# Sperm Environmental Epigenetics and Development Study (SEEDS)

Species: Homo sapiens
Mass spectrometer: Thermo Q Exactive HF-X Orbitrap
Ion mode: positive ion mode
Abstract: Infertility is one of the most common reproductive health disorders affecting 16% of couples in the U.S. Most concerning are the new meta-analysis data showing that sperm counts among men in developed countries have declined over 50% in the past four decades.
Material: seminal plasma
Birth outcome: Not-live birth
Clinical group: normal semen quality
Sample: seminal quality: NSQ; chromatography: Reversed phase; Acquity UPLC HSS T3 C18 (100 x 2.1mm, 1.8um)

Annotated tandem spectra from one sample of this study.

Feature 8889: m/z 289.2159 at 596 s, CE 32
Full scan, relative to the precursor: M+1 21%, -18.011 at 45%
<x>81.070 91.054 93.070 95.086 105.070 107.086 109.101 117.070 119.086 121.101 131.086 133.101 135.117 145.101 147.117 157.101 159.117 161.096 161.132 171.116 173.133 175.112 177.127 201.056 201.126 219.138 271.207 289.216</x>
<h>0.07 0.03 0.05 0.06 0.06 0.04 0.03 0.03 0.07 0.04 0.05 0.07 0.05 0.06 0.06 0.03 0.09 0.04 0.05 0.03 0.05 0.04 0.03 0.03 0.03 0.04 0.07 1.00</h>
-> Composition C19H29O2+; not identified further.

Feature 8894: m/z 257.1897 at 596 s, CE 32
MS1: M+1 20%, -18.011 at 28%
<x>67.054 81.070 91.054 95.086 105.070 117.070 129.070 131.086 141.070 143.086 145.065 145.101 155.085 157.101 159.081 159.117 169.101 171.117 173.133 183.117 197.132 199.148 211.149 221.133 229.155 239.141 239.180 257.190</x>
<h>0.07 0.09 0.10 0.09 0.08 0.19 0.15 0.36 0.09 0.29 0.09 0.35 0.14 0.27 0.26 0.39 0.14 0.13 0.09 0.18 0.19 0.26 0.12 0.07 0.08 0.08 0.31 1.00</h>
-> Composition C18H25O+; not identified further.

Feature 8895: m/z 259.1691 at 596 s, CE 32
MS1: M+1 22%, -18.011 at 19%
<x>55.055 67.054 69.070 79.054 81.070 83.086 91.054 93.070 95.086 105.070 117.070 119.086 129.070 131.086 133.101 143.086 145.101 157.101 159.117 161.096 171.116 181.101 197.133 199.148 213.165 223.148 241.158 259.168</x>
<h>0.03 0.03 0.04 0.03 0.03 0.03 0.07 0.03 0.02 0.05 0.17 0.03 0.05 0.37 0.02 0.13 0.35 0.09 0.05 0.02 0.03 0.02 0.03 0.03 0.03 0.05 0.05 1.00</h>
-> Peaks explained: 157.101 C12H13+, 145.101 C11H13+, 143.086 C11H11+, 131.086 C10H11+, 117.070 C9H9+, 91.054 C7H7+. Composition C17H23O2+; not identified further.

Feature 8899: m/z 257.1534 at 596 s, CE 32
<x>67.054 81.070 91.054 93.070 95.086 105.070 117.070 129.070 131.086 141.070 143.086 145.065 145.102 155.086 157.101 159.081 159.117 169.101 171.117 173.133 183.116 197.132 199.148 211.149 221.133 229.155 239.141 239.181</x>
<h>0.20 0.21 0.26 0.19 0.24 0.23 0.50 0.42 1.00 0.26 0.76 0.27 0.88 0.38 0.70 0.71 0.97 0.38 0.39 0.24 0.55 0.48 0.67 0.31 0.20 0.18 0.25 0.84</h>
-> Composition C17H21O2+; not identified further.

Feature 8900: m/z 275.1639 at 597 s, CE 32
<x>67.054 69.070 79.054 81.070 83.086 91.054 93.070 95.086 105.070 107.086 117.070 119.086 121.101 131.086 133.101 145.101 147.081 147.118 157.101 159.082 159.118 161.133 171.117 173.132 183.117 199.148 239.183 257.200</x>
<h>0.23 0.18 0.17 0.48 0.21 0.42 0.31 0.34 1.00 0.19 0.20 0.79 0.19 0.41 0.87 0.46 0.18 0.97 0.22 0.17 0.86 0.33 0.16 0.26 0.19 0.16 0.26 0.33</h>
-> Composition C17H23O3+; not identified further.

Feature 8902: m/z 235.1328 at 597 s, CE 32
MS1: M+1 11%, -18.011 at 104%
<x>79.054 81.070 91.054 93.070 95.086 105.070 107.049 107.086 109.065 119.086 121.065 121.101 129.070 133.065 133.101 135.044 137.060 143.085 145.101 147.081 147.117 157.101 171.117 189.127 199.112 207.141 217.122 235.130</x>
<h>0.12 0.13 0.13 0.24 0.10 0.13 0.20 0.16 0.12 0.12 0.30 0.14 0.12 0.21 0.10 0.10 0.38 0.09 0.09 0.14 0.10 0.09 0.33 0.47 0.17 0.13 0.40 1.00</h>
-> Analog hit: parthenolide | C=C1C(=O)OC2C1CCC(C)=CCCC1(C)OC21 | [M+H]+ | delta -14.0157 | -CH2. Ion C14H19O3+, neutral C14H18O3. The formula is firmer than the structure.

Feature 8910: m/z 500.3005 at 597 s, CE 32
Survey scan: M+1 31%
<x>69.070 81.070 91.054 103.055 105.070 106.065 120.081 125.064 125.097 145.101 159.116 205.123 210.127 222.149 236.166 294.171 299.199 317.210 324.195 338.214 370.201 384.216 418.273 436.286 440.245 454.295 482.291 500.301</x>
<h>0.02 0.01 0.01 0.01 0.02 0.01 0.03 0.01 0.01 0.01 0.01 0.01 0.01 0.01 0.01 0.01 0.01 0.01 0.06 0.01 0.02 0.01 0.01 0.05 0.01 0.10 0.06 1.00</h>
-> Assigned ions: 454.295 C28H40NO4+, 324.195 C21H26NO2+. Composition C29H42NO6+; not identified further.

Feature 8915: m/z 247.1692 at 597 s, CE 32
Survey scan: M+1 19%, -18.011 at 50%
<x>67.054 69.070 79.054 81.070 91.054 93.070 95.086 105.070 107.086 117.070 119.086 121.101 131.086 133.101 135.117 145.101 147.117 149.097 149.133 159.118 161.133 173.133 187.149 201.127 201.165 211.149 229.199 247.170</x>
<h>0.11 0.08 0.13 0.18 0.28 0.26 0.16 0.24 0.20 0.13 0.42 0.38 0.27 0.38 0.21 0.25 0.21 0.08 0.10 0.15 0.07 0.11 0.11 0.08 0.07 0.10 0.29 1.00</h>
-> Composition C16H23O2+; not identified further.

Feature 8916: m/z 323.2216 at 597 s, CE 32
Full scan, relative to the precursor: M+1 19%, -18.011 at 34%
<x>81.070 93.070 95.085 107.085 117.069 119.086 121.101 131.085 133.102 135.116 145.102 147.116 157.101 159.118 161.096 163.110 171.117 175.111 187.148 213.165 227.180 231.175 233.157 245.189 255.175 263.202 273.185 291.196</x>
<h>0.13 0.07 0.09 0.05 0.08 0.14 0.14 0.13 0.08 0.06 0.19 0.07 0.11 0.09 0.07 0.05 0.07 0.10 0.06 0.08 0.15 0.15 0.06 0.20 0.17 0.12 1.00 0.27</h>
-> Composition C19H31O4+; not identified further.

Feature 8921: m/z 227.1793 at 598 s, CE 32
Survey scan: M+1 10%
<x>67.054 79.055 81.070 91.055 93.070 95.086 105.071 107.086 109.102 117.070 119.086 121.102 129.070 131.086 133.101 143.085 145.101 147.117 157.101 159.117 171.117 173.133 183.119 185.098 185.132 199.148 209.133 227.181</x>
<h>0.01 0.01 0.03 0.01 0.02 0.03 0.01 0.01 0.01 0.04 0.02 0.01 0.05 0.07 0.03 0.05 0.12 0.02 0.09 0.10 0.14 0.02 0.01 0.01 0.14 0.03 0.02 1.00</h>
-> Fragments: 185.132 C14H17+, 171.117 C13H15+. Composition C17H23+; not identified further.

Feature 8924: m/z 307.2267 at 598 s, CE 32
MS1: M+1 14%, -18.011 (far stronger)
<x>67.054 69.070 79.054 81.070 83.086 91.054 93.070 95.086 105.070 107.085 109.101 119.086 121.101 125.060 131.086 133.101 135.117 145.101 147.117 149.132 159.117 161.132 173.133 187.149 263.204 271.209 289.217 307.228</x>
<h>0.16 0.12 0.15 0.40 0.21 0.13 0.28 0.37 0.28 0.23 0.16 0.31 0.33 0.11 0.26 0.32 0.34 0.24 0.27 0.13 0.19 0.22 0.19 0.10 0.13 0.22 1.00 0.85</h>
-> Main product ions: 289.217 C19H29O2+, 95.086 C7H11+, 81.070 C6H9+. Composition C19H31O3+; not identified further.

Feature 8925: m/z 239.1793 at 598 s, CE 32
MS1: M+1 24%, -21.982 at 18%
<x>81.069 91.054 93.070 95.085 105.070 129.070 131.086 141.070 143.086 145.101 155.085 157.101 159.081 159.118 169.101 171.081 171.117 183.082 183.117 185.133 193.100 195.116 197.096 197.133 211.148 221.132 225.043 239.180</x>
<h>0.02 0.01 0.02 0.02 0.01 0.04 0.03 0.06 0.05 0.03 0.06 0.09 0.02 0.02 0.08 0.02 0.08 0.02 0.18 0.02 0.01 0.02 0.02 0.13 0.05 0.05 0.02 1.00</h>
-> Composition C18H23+; not identified further.

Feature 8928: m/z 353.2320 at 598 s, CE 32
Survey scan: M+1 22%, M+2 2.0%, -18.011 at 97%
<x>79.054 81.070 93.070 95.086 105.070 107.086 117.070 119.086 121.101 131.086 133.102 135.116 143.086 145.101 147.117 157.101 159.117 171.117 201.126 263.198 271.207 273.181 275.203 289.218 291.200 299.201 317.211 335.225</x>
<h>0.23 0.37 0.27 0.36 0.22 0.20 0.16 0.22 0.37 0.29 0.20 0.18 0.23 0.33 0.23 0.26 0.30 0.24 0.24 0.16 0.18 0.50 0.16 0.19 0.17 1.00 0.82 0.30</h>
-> Composition C20H33O5+; not identified further.

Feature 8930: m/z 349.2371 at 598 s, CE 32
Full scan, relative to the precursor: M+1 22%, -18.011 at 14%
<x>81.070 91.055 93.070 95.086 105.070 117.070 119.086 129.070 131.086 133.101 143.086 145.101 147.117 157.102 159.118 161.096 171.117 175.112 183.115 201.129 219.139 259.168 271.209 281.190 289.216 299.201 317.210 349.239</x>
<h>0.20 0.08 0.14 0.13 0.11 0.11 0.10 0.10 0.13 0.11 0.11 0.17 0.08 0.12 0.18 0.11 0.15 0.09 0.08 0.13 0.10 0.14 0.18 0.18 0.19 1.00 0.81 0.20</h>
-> Composition C21H33O4+; not identified further.

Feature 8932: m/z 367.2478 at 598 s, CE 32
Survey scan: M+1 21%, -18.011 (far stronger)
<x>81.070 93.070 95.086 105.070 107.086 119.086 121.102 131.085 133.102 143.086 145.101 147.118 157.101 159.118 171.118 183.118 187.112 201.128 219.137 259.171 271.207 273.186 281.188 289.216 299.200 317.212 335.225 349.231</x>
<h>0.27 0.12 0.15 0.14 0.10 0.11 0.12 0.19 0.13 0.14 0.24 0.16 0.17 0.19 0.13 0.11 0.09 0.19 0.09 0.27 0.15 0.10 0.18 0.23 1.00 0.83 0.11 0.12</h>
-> Composition C21H35O5+; not identified further.

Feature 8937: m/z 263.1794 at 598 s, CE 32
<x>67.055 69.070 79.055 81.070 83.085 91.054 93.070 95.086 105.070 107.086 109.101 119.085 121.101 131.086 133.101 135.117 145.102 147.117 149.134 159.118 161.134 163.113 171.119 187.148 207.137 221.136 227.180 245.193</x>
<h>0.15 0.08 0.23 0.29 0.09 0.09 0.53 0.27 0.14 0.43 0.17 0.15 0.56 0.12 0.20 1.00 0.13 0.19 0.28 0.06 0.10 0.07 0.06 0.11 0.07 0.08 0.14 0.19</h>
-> Composition C20H23+; not identified further. This ion alone may not settle the call.

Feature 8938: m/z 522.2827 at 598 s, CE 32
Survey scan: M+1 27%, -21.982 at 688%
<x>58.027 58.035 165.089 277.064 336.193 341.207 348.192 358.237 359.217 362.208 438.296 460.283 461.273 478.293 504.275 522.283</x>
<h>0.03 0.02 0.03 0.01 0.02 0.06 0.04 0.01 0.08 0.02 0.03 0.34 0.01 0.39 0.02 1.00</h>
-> C29H41NNaO6+; most likely C29H41NO6 as [M+Na]+. No structure assigned.

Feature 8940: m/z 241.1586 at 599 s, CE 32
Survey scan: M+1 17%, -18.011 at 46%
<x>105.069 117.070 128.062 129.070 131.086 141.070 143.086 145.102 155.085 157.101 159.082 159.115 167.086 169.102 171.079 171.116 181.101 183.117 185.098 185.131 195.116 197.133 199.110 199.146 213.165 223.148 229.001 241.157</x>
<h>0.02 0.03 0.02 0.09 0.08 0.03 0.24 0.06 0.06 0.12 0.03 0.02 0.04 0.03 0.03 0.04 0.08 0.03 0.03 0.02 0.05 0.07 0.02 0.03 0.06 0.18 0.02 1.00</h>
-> Assigned ions: 223.148 C17H19+, 157.101 C12H13+, 143.086 C11H11+, 129.070 C10H9+. Composition C17H21O+; not identified further.

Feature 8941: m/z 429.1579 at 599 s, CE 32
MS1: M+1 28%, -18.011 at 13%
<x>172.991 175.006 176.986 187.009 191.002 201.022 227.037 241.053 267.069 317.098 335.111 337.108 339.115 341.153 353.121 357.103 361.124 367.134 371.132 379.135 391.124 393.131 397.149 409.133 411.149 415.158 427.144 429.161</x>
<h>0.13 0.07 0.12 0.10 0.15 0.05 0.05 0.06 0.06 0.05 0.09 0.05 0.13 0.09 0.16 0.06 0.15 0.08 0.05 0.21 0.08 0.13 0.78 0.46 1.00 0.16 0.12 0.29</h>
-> Unknown.

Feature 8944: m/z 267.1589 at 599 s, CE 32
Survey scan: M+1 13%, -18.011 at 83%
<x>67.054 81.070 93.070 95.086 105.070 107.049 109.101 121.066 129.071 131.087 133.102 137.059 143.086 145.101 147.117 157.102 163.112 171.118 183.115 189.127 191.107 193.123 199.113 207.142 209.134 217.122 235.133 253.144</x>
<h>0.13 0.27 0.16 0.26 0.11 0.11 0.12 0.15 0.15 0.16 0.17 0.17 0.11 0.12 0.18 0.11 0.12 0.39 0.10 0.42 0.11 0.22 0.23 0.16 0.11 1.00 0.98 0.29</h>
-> Fragment formulas: 253.144 C14H21O4+, 235.133 C14H19O3+, 217.122 C14H17O2+, 189.127 C13H17O+, 95.086 C7H11+, 81.070 C6H9+. Composition C15H23O4+; not identified further.
